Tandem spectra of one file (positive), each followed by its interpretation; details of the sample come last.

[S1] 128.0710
55.0548 | 6 [C4H7+]
65.0608 | 4
69.0702 | 2
70.0655 | 6 [C4H8N+]
82.0653 | 100 [C5H8N+]
83.0687 | 8
84.0445 | 3
84.0810 | 5 [C5H10N+]
86.0065 | 3
86.0603 | 5 [C4H8NO+]
86.0966 | 3
88.0394 | 3
88.0758 | 34
100.0760 | 5 [C5H10NO+]
110.0603 | 2
111.9685 | 2
128.0710 | 70 [precursor]
Interpretation: Likely formula C6H9NO2 ([M+H]+, ion C6H10NO2+). Likely class: Carboxylic acids and derivatives. (p = 0.82). Retention time: 61 s.
Possible structures for C6H9NO2 [M+H]+ (probability): 10% 2,3,4,5-tetrahydropyridine-2-carboxylic acid, O=C(O)C1CCCC=N1; 6% 4-methyl-2,3-dihydro-1H-pyrrole-2-carboxylic acid, CC1=CNC(C(=O)O)C1; 84% none of these

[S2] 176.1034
70.0655 | 41 [C4H8N+]
74.0240 | 11
75.0273 | 3
88.0394 | 19
89.0428 | 5
113.0712 | 52 [C5H9N2O+]
114.0554 | 8 [C5H8NO2+]
114.0745 | 3
115.0869 | 19 [C5H11N2O+]
116.0345 | 9
116.0710 | 7 [C5H10NO2+]
117.0380 | 3
118.0866 | 4
125.0030 | 5
134.0452 | 18
135.0487 | 4
136.0623 | 4
136.0762 | 4
141.0664 | 3 [C6H9N2O2+]
159.0766 | 100 [C6H11N2O3+]
160.0802 | 8
176.1032 | 3 [precursor]
Interpretation: Tentative: Citrulline (C6H13N3O3, [M+H]+), NC(=O)NCCCC(N)C(=O)O, or a close isomer. Compound class: Organic acids and derivatives / Carboxylic acids and derivatives. Retention time: 60 s.

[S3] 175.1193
60.0560 | 60
70.0654 | 65 [C4H8N+]
71.0687 | 3
72.0810 | 5 [C4H10N+]
112.0871 | 6 [C5H10N3+]
114.1028 | 2 [C5H12N3+]
115.0868 | 2 [C5H11N2O+]
116.0708 | 54 [C5H10NO2+ (piece *CCCC(N)C(=O)O)]
117.0741 | 3
130.0979 | 20 [C5H12N3O+]
157.1084 | 5 [C6H13N4O+]
158.0924 | 21 [C6H12N3O2+]
159.0958 | 1
175.1192 | 100 [precursor]
Interpretation: Arginine, C6H14N4O2, [M+H]+, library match (level 2). SMILES N=C(N)NCCCC(N)C(=O)O. Class: Carboxylic acids and derivatives. Retention time: 26 s.

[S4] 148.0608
56.0500 | 2 [C3H6N+]
84.0445 | 100 [C4H6NO+]
84.0809 | 3
85.0479 | 5
102.0551 | 36 [C4H8NO2+]
130.0503 | 35 [C5H8NO3+]
131.0536 | 2
148.0608 | 10 [precursor]
Interpretation: glutamic acid, C5H9NO4, [M+H]+, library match (level 2). SMILES C(=O)(O)C(N)CCC(=O)O. Class: Carboxylic acids and derivatives. Retention time: 52 s.

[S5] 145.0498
57.0340 | 3
60.9582 | 4
64.0162 | 8
71.0495 | 17 [C4H7O+]
72.0093 | 4
81.0145 | 39
81.0336 | 10 [C5H5O+]
82.0051 | 3
82.0653 | 3
83.0494 | 4 [C5H7O+]
84.0445 | 3
85.0285 | 6 [C4H5O2+]
86.0602 | 5
90.0196 | 33
91.0103 | 3
99.0441 | 100 [C5H7O2+]
100.0475 | 6
100.0757 | 5
100.1122 | 5
104.0707 | 3
110.0602 | 4
111.0442 | 6
118.0653 | 5
122.0195 | 15
127.0393 | 23 [C6H7O3+]
128.0710 | 10
129.0551 | 5
145.0499 | 10 [precursor]
Interpretation: Ion formula C6H9O4+; adduct and structure open. (p = 0.98). Retention time: 15 s.

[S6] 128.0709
55.0547 | 7 [C4H7+]
70.0654 | 5 [C4H8N+]
82.0653 | 100 [C5H8N+]
83.0686 | 6
84.0444 | 3
86.0064 | 3
86.0601 | 4
88.0758 | 19
100.0757 | 6 [C5H10NO+]
110.0602 | 3
128.0709 | 76 [precursor]
Interpretation: Ion formula C6H10NO2+; adduct and structure open. Likely class: Carboxylic acids and derivatives. (p = 0.98). Retention time: 5 s.

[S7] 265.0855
56.0500 | 21 [C3H6N+]
61.0111 | 6 [C2H5S+]
68.0498 | 3
70.0291 | 78 [C3H4NO+]
74.0239 | 25 [C2H4NO2+]
87.0554 | 3
88.0394 | 6 [C3H6NO2+]
102.0551 | 6 [C4H8NO2+]
104.0530 | 79 [C4H10NS+]
105.0564 | 3
110.0603 | 6 [C6H8NO+]
125.0714 | 3
126.0553 | 4 [C6H8NO2+]
133.0322 | 56 [C5H9O2S+]
134.0357 | 3
144.0659 | 10 [C6H10NO3+]
150.0586 | 92 [C5H12NO2S+]
151.0622 | 4
153.0660 | 3
154.0501 | 19 [C7H8NO3+]
171.0767 | 100 [C7H11N2O3+]
172.0801 | 8
217.0822 | 7 [C8H13N2O5+]
219.0800 | 37 [C8H15N2O3S+]
220.0841 | 3
229.0642 | 3
247.0751 | 4
265.0854 | 36 [precursor]
Interpretation: Ion formula C9H17N2O5S+; adduct and structure open. (p = 1.00). Retention time: 49 s.

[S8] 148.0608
56.0500 | 2 [C3H6N+]
84.0445 | 100 [C4H6NO+]
84.0809 | 3
85.0285 | 3 [C4H5O2+]
85.0479 | 4
102.0551 | 36 [C4H8NO2+]
130.0503 | 34 [C5H8NO3+]
131.0536 | 2
148.0608 | 9 [precursor]
Interpretation: [M+H]+ of glutamic acid (C5H9NO4); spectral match. NC(CCC(=O)O)C(=O)O. Belongs to Organic acids and derivatives > Carboxylic acids and derivatives. Retention time: 42 s.

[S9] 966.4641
84.0446 | 7 [C4H6NO+]
84.0809 | 28 [C5H10N+]
98.0602 | 3
116.0709 | 20 [C5H10NO2+]
126.0553 | 28 [C6H8NO2+]
129.0662 | 3
129.1026 | 53 [C6H13N2O+]
130.1062 | 4
138.0555 | 77 [C7H8NO2+]
139.0587 | 3
144.0660 | 23 [C6H10NO3+]
155.1183 | 2
167.1186 | 3
168.0658 | 22 [C8H10NO3+]
186.0767 | 19 [C8H12NO4+]
191.1182 | 13 [C11H15N2O+]
195.1135 | 100 [C10H15N2O2+]
196.1165 | 12
204.0870 | 18 [C8H14NO5+]
222.1240 | 2
233.1287 | 6 [C13H17N2O2+]
240.1343 | 16 [C11H18N3O3+]
257.1612 | 3
289.1873 | 10 [C12H25N4O4+]
301.1396 | 9 [C13H21N2O6+]
383.1929 | 9
471.2571 | 3
560.3024 | 3
Interpretation: (NAG)(NAM)-AqKAA, CC(=O)NC1C(OC2C(CO)OC(O)C(NC(C)=O)C2OC(C)C(=O)NC(C)C(=O)NC(CCC(=O)NC(CCCCN)C(=O)NC(C)C(=O)NC(C)C(=O)O)C(N)=O)OC(CO)C(O)C1O or a close isomer (C39H67N9O19, [M+H]+). Likely class: Carboxylic acids and derivatives. (p = 0.93). Retention time: 47 s.

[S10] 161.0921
60.0448 | 4
72.0812 | 6 [C4H10N+]
73.0845 | 7
73.9258 | 3
74.0604 | 21 [C3H8NO+]
84.0445 | 5 [C4H6NO+]
84.0808 | 8 [C5H10N+]
90.0550 | 100 [C3H8NO2+]
102.0551 | 32 [C4H8NO2+]
103.0390 | 8 [C4H7O3+]
115.0869 | 6 [C5H11N2O+]
116.0709 | 8 [C5H10NO2+]
120.0558 | 7
120.0659 | 20 [C4H10NO3+]
120.9662 | 5
133.0847 | 7
144.0660 | 6 [C6H10NO3+]
145.8888 | 4
161.0921 | 50 [precursor]
Interpretation: Ion formula C6H13N2O3+; adduct and structure open. Likely class: Carboxylic acids and derivatives. (p = 1.00). Retention time: 58 s.

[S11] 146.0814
64.0161 | 42
72.0446 | 18 [C3H6NO+]
80.0496 | 15 [C5H6N+]
81.0145 | 23
81.0337 | 45 [C5H5O+]
82.0050 | 8 [C4H2O2+•]
82.0653 | 24 [C5H8N+]
83.0130 | 24 [C4H3O2+]
83.0493 | 23 [C5H7O+]
84.0445 | 18 [C4H6NO+]
84.0809 | 8 [C5H10N+]
86.0601 | 23 [C4H8NO+]
90.0197 | 19 [C2H4NO3+]
91.0102 | 32
92.0181 | 20
98.0601 | 16 [C5H8NO+]
99.0441 | 25 [C5H7O2+]
100.0474 | 40
100.0757 | 33 [C5H10NO+]
100.1122 | 33
110.0603 | 43 [C6H8NO+]
111.0443 | 41 [C6H7O2+]
118.0652 | 32
128.0426 | 8
128.0709 | 60 [C6H10NO2+]
129.0550 | 44 [C6H9O3+]
140.9518 | 22
146.0815 | 100 [precursor]
Interpretation: Ion formula C6H12NO3+; adduct and structure open. (p = 1.00). Retention time: 7 s.
Possible structures for C6H11NO3 [M+H]+ (probability): 13% 4-amino-2-(hydroxymethyl)-3,4-dihydro-2H-pyran-3-ol, NC1C=COC(CO)C1O; 87% none of these

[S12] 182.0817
91.0543 | 6 [C7H7+]
119.0495 | 20 [C8H7O+]
123.0444 | 34 [C7H7O2+]
124.0479 | 2
136.0762 | 100 [C8H10NO+]
137.0795 | 8
147.0444 | 20 [C9H7O2+]
165.0549 | 50 [C9H9O3+]
166.0582 | 6
182.0817 | 6 [precursor]
Interpretation: C9H11NO3, seen as [M+H]+. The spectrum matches Tyrosine, NC(Cc1ccc(O)cc1)C(=O)O (MSI level 2). Isomers are not excluded. (Carboxylic acids and derivatives). Retention time: 41 s.

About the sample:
Species: Staphylococcus aureus
Acquired on: Q Exactive
Preparation in this study: Culture supernatant sampled every 30 min; reverse-phase C18 LC-MS/MS on a Q Exactive, electrospray positive mode.
Time: 190 min
Medium: RPMI + 10% LB
Method: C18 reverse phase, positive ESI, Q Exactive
Strain: USA300
Material: culture supernatant
Title: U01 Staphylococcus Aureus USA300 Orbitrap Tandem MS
